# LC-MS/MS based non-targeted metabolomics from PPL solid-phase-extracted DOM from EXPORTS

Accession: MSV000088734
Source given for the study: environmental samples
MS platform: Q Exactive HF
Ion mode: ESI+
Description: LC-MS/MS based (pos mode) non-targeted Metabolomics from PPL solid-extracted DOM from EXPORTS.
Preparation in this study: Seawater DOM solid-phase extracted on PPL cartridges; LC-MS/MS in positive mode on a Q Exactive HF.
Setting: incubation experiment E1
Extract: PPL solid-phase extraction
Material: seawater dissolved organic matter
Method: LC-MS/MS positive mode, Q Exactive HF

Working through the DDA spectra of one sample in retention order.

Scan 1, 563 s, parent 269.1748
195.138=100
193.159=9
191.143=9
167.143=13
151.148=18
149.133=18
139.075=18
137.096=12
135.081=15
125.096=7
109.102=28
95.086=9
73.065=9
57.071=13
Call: C15H25O4+; most likely C15H24O4 as [M+H]+. No structure assigned.
Peaks:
- 57.071 = C4H9+
- 73.065 = C4H9O+
- 95.086 = C7H11+
- 109.102 = C8H13+
- 125.096 = C8H13O+
- 135.081 = C9H11O+
- 137.096 = C9H13O+
- 139.075 = C8H11O2+
- 149.133 = C11H17+
- 151.148 = C11H19+
- 167.143 = C11H19O+
- 191.143 = C13H19O+ loss of C2H6O3
- 193.159 = C13H21O+ loss of C2H4O3
- 195.138 = C12H19O2+ loss of C3H6O2

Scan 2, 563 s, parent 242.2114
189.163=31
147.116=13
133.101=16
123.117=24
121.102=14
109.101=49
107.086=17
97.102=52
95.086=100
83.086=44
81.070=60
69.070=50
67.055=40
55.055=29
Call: Ion formula C14H28NO2+; adduct and structure open.
Peaks:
- 55.055 = C4H7+
- 67.055 = C5H7+
- 69.070 = C5H9+
- 81.070 = C6H9+
- 83.086 = C6H11+
- 95.086 = C7H11+
- 97.102 = C7H13+
- 107.086 = C8H11+
- 109.101 = C8H13+
- 121.102 = C9H13+
- 123.117 = C9H15+
- 133.101 = C10H13+
- 147.116 = C11H15+ loss of C3H13NO2
- 189.163 = C14H21+ loss of 2 H2O + NH3

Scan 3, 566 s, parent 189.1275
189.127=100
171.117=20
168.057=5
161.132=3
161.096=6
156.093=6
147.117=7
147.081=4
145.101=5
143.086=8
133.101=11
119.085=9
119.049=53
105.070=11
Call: Ion formula C13H17O+; adduct and structure open.
Peaks:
- 105.070 = C8H9+ loss of C5H8O
- 119.049 = C8H7O+ loss of C5H10
- 119.085 = C9H11+ loss of C4H6O
- 133.101 = C10H13+ loss of C3H4O
- 143.086 = C11H11+ loss of C2H6O
- 145.101 = C11H13+ loss of C2H4O
- 147.081 = C10H11O+ loss of C3H6
- 147.117 = C11H15+ loss of C2H2O
- 156.093 = C12H12+•
- 161.096 = C11H13O+ loss of C2H4
- 161.132 = C12H17+ loss of CO
- 171.117 = C13H15+ loss of H2O
- 189.127 = precursor

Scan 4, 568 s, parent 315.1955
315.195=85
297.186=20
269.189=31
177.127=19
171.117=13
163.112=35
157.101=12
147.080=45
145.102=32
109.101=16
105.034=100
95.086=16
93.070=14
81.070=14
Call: Ion formula C20H27O3+; adduct and structure open.
Peaks:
- 81.070 = C6H9+
- 93.070 = C7H9+
- 95.086 = C7H11+
- 105.034 = C7H5O+
- 109.101 = C8H13+
- 145.102 = C11H13+
- 147.080 = C10H11O+
- 157.101 = C12H13+
- 163.112 = C11H15O+
- 171.117 = C13H15+
- 177.127 = C12H17O+
- 297.186 = C20H25O2+ loss of H2O
- 315.195 = precursor

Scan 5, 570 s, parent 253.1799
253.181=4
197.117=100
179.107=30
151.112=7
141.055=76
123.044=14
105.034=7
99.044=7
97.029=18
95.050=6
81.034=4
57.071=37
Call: C15H25O3+; most likely C15H24O3 as [M+H]+. No structure assigned.
Ranked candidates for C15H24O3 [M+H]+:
- 5,7-ditert-butyl-8-oxabicyclo[3.2.1]octane-3,6-dione, CC(C)(C)C1C(=O)C2(C(C)(C)C)CC(=O)CC1O2: 0.09
- CC(C)(C)CC(=O)C=CC=CC(=O)OC(C)(C)C (in silico): 0.04
- none of these: 0.87
Peaks:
- 57.071 = C4H9+
- 81.034 = C5H5O+
- 95.050 = C6H7O+
- 97.029 = C5H5O2+
- 99.044 = C5H7O2+
- 105.034 = C7H5O+
- 123.044 = C7H7O2+
- 141.055 = C7H9O3+
- 151.112 = C10H15O+
- 179.107 = C11H15O2+ loss of C4H10O
- 197.117 = C11H17O3+ loss of C4H8
- 253.181 = precursor

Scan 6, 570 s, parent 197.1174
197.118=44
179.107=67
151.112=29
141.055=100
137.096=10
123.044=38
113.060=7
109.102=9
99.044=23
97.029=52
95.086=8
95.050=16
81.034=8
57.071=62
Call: Ion formula C11H17O3+; adduct and structure open. Co-elutes with 5, which gives this ion as a fragment: possibly formed in the source.
Peaks:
- 57.071 = C4H9+
- 81.034 = C5H5O+
- 95.050 = C6H7O+
- 95.086 = C7H11+
- 97.029 = C5H5O2+
- 99.044 = C5H7O2+ loss of C6H10O
- 109.102 = C8H13+ loss of C3H4O3
- 113.060 = C6H9O2+ loss of C5H8O
- 123.044 = C7H7O2+ loss of C4H10O
- 137.096 = C9H13O+ loss of C2H4O2
- 141.055 = C7H9O3+ loss of C4H8
- 151.112 = C10H15O+ loss of CH2O2
- 179.107 = C11H15O2+ loss of H2O
- 197.118 = precursor

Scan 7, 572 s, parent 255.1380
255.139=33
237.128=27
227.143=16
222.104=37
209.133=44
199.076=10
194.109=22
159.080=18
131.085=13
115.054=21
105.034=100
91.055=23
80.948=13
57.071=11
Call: Ion formula C17H19O2+; adduct and structure open.
Peaks:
- 57.071 = C4H9+
- 91.055 = C7H7+
- 105.034 = C7H5O+
- 115.054 = C9H7+
- 131.085 = C10H11+
- 159.080 = C11H11O+ loss of C6H8O
- 194.109 = C15H14+•
- 199.076 = C13H11O2+ loss of C4H8
- 209.133 = C16H17+ loss of CH2O2
- 222.104 = C16H14O+•
- 227.143 = C16H19O+ loss of CO
- 237.128 = C17H17O+ loss of H2O
- 255.139 = precursor

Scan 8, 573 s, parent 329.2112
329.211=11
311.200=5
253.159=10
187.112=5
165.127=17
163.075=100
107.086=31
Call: Ion formula C21H29O3+; adduct and structure open.
Peaks:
- 107.086 = C8H11+
- 163.075 = C10H11O2+
- 165.127 = C11H17O+
- 187.112 = C13H15O+
- 253.159 = C18H21O+ loss of C3H8O2
- 329.211 = precursor

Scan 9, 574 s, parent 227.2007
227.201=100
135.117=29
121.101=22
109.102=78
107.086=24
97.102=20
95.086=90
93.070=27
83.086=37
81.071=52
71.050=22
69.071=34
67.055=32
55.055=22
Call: C14H27O2+; most likely C14H26O2 as [M+H]+. No structure assigned.
Ranked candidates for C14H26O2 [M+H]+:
- oxacyclopentadecan-8-one, O=C1CCCCCCCOCCCCCC1: 0.06
- 14-hydroxytetradec-9-en-2-one, CC(=O)CCCCCCC=CCCCCO: 0.05
- tetradeca-5,9-diene-1,14-diol, OCCCCC=CCCC=CCCCCO: 0.04
- none of these: 0.85
Peaks:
- 55.055 = C4H7+
- 67.055 = C5H7+
- 69.071 = C5H9+
- 71.050 = C4H7O+
- 81.071 = C6H9+
- 83.086 = C6H11+
- 93.070 = C7H9+
- 95.086 = C7H11+
- 97.102 = C7H13+
- 107.086 = C8H11+
- 109.102 = C8H13+
- 121.101 = C9H13+
- 227.201 = precursor

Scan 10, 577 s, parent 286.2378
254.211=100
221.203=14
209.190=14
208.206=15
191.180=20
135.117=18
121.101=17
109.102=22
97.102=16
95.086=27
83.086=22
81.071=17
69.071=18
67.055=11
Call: C16H32NO3+; most likely C16H31NO3 as [M+H]+. No structure assigned.
Peaks:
- 67.055 = C5H7+
- 69.071 = C5H9+
- 81.071 = C6H9+
- 83.086 = C6H11+
- 95.086 = C7H11+
- 97.102 = C7H13+
- 109.102 = C8H13+
- 121.101 = C9H13+
- 135.117 = C10H15+
- 191.180 = C14H23+ loss of C2H9NO3
- 208.206 = C14H26N+ loss of C2H6O3
- 209.190 = C14H25O+ loss of C2H7NO2
- 254.211 = C15H28NO2+ loss of CH4O

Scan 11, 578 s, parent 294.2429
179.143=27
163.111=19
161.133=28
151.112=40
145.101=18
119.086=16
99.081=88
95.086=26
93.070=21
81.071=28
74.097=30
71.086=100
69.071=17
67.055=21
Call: Ion formula C18H32NO2+; adduct and structure open.
Peaks:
- 67.055 = C5H7+
- 69.071 = C5H9+
- 71.086 = C5H11+
- 81.071 = C6H9+
- 93.070 = C7H9+
- 95.086 = C7H11+
- 99.081 = C6H11O+
- 119.086 = C9H11+
- 145.101 = C11H13+
- 151.112 = C10H15O+
- 161.133 = C12H17+
- 163.111 = C11H15O+
- 179.143 = C12H19O+

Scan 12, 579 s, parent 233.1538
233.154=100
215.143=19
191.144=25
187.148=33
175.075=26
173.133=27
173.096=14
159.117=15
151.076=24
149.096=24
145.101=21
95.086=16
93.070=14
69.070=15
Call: Ion formula C15H21O2+; adduct and structure open.
Peaks:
- 69.070 = C5H9+
- 93.070 = C7H9+
- 95.086 = C7H11+
- 149.096 = C10H13O+ loss of C5H8O
- 151.076 = C9H11O2+ loss of C6H10
- 159.117 = C12H15+ loss of C3H6O2
- 173.096 = C12H13O+ loss of C3H8O
- 173.133 = C13H17+ loss of C2H4O2
- 187.148 = C14H19+ loss of CH2O2
- 191.144 = C13H19O+ loss of C2H2O
- 233.154 = precursor

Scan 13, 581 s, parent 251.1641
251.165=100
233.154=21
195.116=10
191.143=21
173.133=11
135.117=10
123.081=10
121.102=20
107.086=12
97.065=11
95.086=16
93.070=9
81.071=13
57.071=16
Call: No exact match. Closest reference: 2-(6-hydroxy-6-methyloctyl)-2H-furan-5-one, CCC(C)(O)CCCCCC1C=CC(=O)O1 ([M+H-H2O]+ 209.1536), shifted by +42.0106 (+C2H2O). That gives C15H23O3+. Treat the relationship as a lead only.
Peaks:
- 57.071 = C4H9+
- 81.071 = C6H9+
- 93.070 = C7H9+
- 95.086 = C7H11+
- 97.065 = C6H9O+
- 107.086 = C8H11+
- 121.102 = C9H13+
- 123.081 = C8H11O+
- 135.117 = C10H15+
- 173.133 = C13H17+ loss of C2H6O3
- 191.143 = C13H19O+ loss of C2H4O2
- 233.154 = C15H21O2+ loss of H2O
- 251.165 = precursor

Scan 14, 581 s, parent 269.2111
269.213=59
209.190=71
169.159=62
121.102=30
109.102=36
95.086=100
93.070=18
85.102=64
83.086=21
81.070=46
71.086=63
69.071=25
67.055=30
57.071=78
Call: Ion formula C16H29O3+; adduct and structure open.
Peaks:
- 57.071 = C4H9+
- 67.055 = C5H7+
- 69.071 = C5H9+
- 71.086 = C5H11+
- 81.070 = C6H9+
- 83.086 = C6H11+
- 85.102 = C6H13+
- 93.070 = C7H9+
- 95.086 = C7H11+
- 109.102 = C8H13+
- 121.102 = C9H13+
- 169.159 = C11H21O+
- 209.190 = C14H25O+ loss of C2H4O2
- 269.213 = precursor

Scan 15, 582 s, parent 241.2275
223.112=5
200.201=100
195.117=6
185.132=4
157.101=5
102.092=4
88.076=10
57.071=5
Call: Ion formula C14H29N2O+; adduct and structure open.
Peaks:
- 57.071 = C4H9+
- 88.076 = C4H10NO+
- 102.092 = C5H12NO+
- 200.201 = C12H26NO+ loss of C2H3N

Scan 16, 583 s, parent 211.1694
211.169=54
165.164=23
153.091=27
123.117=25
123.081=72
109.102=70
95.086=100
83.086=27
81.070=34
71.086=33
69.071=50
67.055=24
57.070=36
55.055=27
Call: C13H23O2+; most likely C13H22O2 as [M+H]+. No structure assigned.
Peaks:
- 55.055 = C4H7+
- 57.070 = C4H9+
- 67.055 = C5H7+
- 69.071 = C5H9+
- 71.086 = C5H11+
- 81.070 = C6H9+
- 83.086 = C6H11+
- 95.086 = C7H11+
- 109.102 = C8H13+
- 123.081 = C8H11O+ loss of C5H12O
- 123.117 = C9H15+ loss of C4H8O2
- 153.091 = C9H13O2+ loss of C4H10
- 165.164 = C12H21+ loss of CH2O2
- 211.169 = precursor

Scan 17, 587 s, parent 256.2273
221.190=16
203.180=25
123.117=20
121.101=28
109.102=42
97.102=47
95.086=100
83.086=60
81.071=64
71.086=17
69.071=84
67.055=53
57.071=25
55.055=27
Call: Ion formula C15H30NO2+; adduct and structure open.
Peaks:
- 55.055 = C4H7+
- 57.071 = C4H9+
- 67.055 = C5H7+
- 69.071 = C5H9+
- 71.086 = C5H11+
- 81.071 = C6H9+
- 83.086 = C6H11+
- 95.086 = C7H11+
- 97.102 = C7H13+
- 109.102 = C8H13+
- 121.101 = C9H13+
- 123.117 = C9H15+
- 203.180 = C15H23+ loss of 2 H2O + NH3
- 221.190 = C15H25O+ loss of H2O + NH3

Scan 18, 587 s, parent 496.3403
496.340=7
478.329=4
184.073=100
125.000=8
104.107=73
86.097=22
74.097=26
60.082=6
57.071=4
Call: Fragments are those of a lysophosphatidylcholine. Mass fits LPC 16:0, C24H50NO7P, as [M+H]+.
Peaks:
- 57.071 = C4H9+
- 60.082 = C3H10N+
- 74.097 = C4H12N+
- 86.097 = C5H12N+
- 104.107 = C5H14NO+
- 125.000 = C2H6O4P+
- 184.073 = C5H15NO4P+
- 496.340 = precursor

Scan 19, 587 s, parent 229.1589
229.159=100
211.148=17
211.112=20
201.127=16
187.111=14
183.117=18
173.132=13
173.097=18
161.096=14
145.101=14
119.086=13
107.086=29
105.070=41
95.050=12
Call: Ion formula C16H21O+; adduct and structure open.
Peaks:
- 95.050 = C6H7O+
- 105.070 = C8H9+
- 107.086 = C8H11+
- 119.086 = C9H11+
- 145.101 = C11H13+ loss of C5H8O
- 161.096 = C11H13O+ loss of C5H8
- 173.097 = C12H13O+ loss of C4H8
- 173.132 = C13H17+ loss of C3H4O
- 183.117 = C14H15+ loss of C2H6O
- 187.111 = C13H15O+ loss of C3H6
- 211.148 = C16H19+ loss of H2O
- 229.159 = precursor

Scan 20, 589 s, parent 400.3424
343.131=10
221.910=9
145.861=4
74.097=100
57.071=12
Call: Ion formula C23H46NO4+; adduct and structure open.
Peaks:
- 57.071 = C4H9+
- 74.097 = C4H12N+

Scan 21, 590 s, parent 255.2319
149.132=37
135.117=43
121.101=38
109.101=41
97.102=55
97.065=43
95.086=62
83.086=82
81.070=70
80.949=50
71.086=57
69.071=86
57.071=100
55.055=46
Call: Ion formula C16H31O2+; adduct and structure open. Class: Fatty Acyls.
Peaks:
- 55.055 = C4H7+
- 57.071 = C4H9+
- 69.071 = C5H9+
- 71.086 = C5H11+
- 81.070 = C6H9+
- 83.086 = C6H11+
- 95.086 = C7H11+
- 97.065 = C6H9O+
- 97.102 = C7H13+
- 109.101 = C8H13+
- 121.101 = C9H13+
- 135.117 = C10H15+

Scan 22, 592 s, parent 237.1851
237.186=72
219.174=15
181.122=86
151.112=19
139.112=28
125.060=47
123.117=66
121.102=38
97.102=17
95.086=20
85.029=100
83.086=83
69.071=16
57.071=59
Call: C15H25O2+; most likely C15H24O2 as [M+H]+. No structure assigned.
Peaks:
- 57.071 = C4H9+
- 69.071 = C5H9+
- 83.086 = C6H11+
- 85.029 = C4H5O2+
- 95.086 = C7H11+
- 97.102 = C7H13+
- 121.102 = C9H13+
- 123.117 = C9H15+
- 125.060 = C7H9O2+
- 139.112 = C9H15O+ loss of C6H10O
- 151.112 = C10H15O+ loss of C5H10O
- 181.122 = C11H17O2+ loss of C4H8
- 219.174 = C15H23O+ loss of H2O
- 237.186 = precursor

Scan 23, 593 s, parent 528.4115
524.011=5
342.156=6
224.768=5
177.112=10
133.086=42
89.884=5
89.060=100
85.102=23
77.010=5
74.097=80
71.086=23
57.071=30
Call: Ion formula C26H58NO9+; adduct and structure open. Class: Organooxygen compounds.
Peaks:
- 57.071 = C4H9+
- 71.086 = C5H11+
- 85.102 = C6H13+
- 89.060 = C4H9O2+
- 133.086 = C6H13O3+
- 177.112 = C8H17O4+

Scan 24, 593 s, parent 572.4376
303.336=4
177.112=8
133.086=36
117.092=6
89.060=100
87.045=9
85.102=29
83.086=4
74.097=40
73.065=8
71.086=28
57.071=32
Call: Ion formula C28H62NO10+; adduct and structure open.
Peaks:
- 57.071 = C4H9+
- 71.086 = C5H11+
- 73.065 = C4H9O+
- 83.086 = C6H11+
- 85.102 = C6H13+
- 87.045 = C4H7O2+
- 89.060 = C4H9O2+
- 117.092 = C6H13O2+
- 133.086 = C6H13O3+
- 177.112 = C8H17O4+

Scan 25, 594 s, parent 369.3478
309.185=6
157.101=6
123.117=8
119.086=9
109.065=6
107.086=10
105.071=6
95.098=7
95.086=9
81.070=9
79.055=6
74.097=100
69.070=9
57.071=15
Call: Ion formula C22H45N2O2+; adduct and structure open.
Peaks:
- 57.071 = C4H9+
- 69.070 = C5H9+
- 74.097 = C4H12N+
- 79.055 = C6H7+
- 81.070 = C6H9+
- 95.086 = C7H11+
- 105.071 = C8H9+
- 107.086 = C8H11+
- 109.065 = C7H9O+
- 119.086 = C9H11+
- 123.117 = C9H15+

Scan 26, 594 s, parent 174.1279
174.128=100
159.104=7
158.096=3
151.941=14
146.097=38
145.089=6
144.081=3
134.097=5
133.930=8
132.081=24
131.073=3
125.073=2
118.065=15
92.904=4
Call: Ion formula C12H16N+; adduct and structure open.
Ranked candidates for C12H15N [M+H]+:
- 2,2,4-Trimethyl-1,2-dihydroquinoline, CC1=CC(C)(C)Nc2ccccc21: 0.27
- 4,4-dimethyl-2-methylidene-1,3-dihydroquinoline, C=C1CC(C)(C)c2ccccc2N1: 0.17
- none of these: 0.56
Peaks:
- 118.065 = C8H8N+ loss of C4H8
- 132.081 = C9H10N+ loss of C3H6
- 134.097 = C9H12N+ loss of C3H4
- 144.081 = C10H10N+ loss of C2H6
- 145.089 = C10H11N+•
- 146.097 = C10H12N+ loss of C2H4
- 158.096 = C11H12N+ loss of CH4
- 159.104 = C11H13N+•
- 174.128 = precursor

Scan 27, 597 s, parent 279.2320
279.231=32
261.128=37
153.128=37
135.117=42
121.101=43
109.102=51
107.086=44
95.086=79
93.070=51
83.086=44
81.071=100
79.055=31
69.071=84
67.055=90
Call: Ion formula C18H31O2+; adduct and structure open. Class: Fatty Acyls.
Peaks:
- 67.055 = C5H7+
- 69.071 = C5H9+
- 79.055 = C6H7+
- 81.071 = C6H9+
- 83.086 = C6H11+
- 93.070 = C7H9+
- 95.086 = C7H11+
- 107.086 = C8H11+
- 109.102 = C8H13+
- 121.101 = C9H13+
- 135.117 = C10H15+
- 153.128 = C10H17O+
- 279.231 = precursor

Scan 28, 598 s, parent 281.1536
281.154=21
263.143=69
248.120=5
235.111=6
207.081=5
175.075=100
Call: C19H21O2+; most likely C19H20O2 as [M+H]+. No structure assigned.
Peaks:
- 175.075 = C11H11O2+
- 207.081 = C15H11O+ loss of C4H10O
- 263.143 = C19H19O+ loss of H2O
- 281.154 = precursor

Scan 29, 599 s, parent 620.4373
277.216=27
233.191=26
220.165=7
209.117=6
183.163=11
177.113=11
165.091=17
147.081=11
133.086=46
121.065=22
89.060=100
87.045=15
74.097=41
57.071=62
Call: Ion formula C32H62NO10+; adduct and structure open.
Peaks:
- 57.071 = C4H9+
- 87.045 = C4H7O2+
- 89.060 = C4H9O2+
- 121.065 = C8H9O+
- 133.086 = C6H13O3+
- 147.081 = C10H11O+
- 165.091 = C10H13O2+
- 177.113 = C8H17O4+
- 209.117 = C12H17O3+
- 233.191 = C16H25O+
- 277.216 = C18H29O2+

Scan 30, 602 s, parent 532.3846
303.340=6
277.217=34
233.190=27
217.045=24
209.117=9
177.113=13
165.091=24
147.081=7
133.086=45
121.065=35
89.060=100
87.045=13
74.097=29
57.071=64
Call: Ion formula C28H54NO8+; adduct and structure open. Class: Benzene and substituted derivatives.
Peaks:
- 57.071 = C4H9+
- 87.045 = C4H7O2+
- 121.065 = C8H9O+
- 147.081 = C10H11O+
- 165.091 = C10H13O2+
- 209.117 = C12H17O3+
- 233.190 = C16H25O+
- 277.217 = C18H29O2+

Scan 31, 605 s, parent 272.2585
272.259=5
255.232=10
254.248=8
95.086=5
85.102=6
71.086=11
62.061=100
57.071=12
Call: [M+H]+ of Myristoyl Ethanolamide (C16H33NO2); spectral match. CCCCCCCCCCCCCC(=O)NCCO In shorthand, NAE 14:0. Chain isomers are possible.
Peaks:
- 57.071 = C4H9+
- 62.061 = C2H8NO+
- 71.086 = C5H11+
- 85.102 = C6H13+
- 95.086 = C7H11+
- 254.248 = C16H32NO+ loss of H2O
- 272.259 = precursor

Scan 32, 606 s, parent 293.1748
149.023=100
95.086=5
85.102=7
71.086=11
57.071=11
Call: C17H25O4+; most likely C17H24O4 as [M+H]+. No structure assigned. Class: Benzene and substituted derivatives.
Ranked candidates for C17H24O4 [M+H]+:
- monoisononyl phthalate, CC(C)CCCCCCOC(=O)c1ccccc1C(=O)O: 0.10
- none of these: 0.90
Peaks:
- 57.071 = C4H9+
- 71.086 = C5H11+
- 85.102 = C6H13+
- 95.086 = C7H11+
- 149.023 = C8H5O3+

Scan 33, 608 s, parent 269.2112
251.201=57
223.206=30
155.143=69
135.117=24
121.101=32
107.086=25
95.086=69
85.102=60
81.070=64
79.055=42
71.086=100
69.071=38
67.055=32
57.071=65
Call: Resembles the [M+H-H2O]+ spectrum of 8-hydroxy-8-(3-octyloxiran-2-yl)octanoic acid (CCCCCCCCC1OC1C(O)CCCCCCC(=O)O, m/z 297.2424); the precursor differs by -C2H4. Ion formula C16H29O3+. The link is tentative.
Peaks:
- 57.071 = C4H9+
- 67.055 = C5H7+
- 69.071 = C5H9+
- 71.086 = C5H11+
- 79.055 = C6H7+
- 81.070 = C6H9+
- 85.102 = C6H13+
- 95.086 = C7H11+
- 107.086 = C8H11+
- 121.101 = C9H13+
- 135.117 = C10H15+
- 155.143 = C10H19O+
- 223.206 = C15H27O+ loss of CH2O2
- 251.201 = C16H27O2+ loss of H2O
